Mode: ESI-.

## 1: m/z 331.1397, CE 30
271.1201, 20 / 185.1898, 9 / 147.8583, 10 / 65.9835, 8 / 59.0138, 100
Ion formula C15H23O8-; adduct and structure open. Estimated probability 0.98. It comes off at 2 s.
Peaks:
  59.0138 C2H3O2-

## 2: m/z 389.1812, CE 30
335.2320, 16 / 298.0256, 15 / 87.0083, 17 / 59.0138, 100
Ion formula C18H29O9-; adduct and structure open. Estimated probability 0.99. It comes off at 2 s.
Peaks:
  59.0138 C2H3O2-
  87.0083 C3H3O3-

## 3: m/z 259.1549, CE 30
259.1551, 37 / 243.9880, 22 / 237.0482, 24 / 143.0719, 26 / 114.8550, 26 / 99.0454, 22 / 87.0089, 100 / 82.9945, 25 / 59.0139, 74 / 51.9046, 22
Ion formula C13H23O5-; adduct and structure open. Estimated probability 1.00. It comes off at 3 s.
Peaks:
  59.0139 C2H3O2-
  87.0089 C3H3O3-
  99.0454 C5H7O2-
  143.0719 C7H11O3-
  259.1551 C13H23O5- (precursor)

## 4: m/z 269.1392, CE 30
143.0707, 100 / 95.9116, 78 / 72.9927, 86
Ion formula C14H21O5-; adduct and structure open. Estimated probability 0.95. It comes off at 3 s.
Peaks:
  72.9927 C2HO3-
  143.0707 C7H11O3-

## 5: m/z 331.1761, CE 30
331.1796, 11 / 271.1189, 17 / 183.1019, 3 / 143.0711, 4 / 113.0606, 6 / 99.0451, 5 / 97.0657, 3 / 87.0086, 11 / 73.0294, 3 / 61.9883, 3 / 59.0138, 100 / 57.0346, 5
Ion formula C16H27O7-; adduct and structure open. Estimated probability 0.98. It comes off at 4 s.
Peaks:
  57.0346 C3H5O-
  59.0138 C2H3O2-
  87.0086 C3H3O3-
  99.0451 C5H7O2-
  113.0606 C6H9O2-
  143.0711 C7H11O3-
  271.1189 C13H19O6-
  331.1796 C16H27O7- (precursor)

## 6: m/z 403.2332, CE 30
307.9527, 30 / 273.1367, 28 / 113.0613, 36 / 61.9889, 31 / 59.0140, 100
Ion formula C20H35O8-; adduct and structure open. Estimated probability 0.95. It comes off at 6 s.
Peaks:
  59.0140 C2H3O2-
  113.0613 C6H9O2-

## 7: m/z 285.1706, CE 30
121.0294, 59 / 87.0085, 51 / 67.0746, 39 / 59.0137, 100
Ion formula C15H25O5-; adduct and structure open. Estimated probability 0.93. It comes off at 7 s.
Peaks:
  59.0137 C2H3O2-
  87.0085 C3H3O3-
  121.0294 C7H5O2-

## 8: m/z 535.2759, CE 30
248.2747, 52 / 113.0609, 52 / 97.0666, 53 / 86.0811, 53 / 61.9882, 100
Unknown. It comes off at 7 s.

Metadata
Species: Caenorhabditis elegans
Instrument: Thermo Orbitrap ID-X Tribrid
Study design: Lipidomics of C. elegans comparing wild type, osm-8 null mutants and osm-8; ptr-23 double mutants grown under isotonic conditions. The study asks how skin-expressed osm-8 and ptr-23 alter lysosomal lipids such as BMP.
Material: whole worms (day 1 adults)
Genotype: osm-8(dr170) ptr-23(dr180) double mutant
Medium: NGM plates with OP50, 51 mM NaCl
Time: day 1 adult
Method: negative mode lipidomics, C18
Data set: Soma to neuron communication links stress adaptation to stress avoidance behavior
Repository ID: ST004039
